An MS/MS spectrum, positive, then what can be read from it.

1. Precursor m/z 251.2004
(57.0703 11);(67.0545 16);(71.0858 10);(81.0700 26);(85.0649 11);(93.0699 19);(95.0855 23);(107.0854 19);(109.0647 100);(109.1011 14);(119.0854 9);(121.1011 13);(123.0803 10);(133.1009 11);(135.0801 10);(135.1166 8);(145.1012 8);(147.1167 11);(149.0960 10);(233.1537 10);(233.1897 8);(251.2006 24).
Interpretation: The ion is C16H27O2+. (p = 1.00). Retention 298 s.

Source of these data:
Source given for the study: environmental samples
MS platform: Q Exactive
Preparation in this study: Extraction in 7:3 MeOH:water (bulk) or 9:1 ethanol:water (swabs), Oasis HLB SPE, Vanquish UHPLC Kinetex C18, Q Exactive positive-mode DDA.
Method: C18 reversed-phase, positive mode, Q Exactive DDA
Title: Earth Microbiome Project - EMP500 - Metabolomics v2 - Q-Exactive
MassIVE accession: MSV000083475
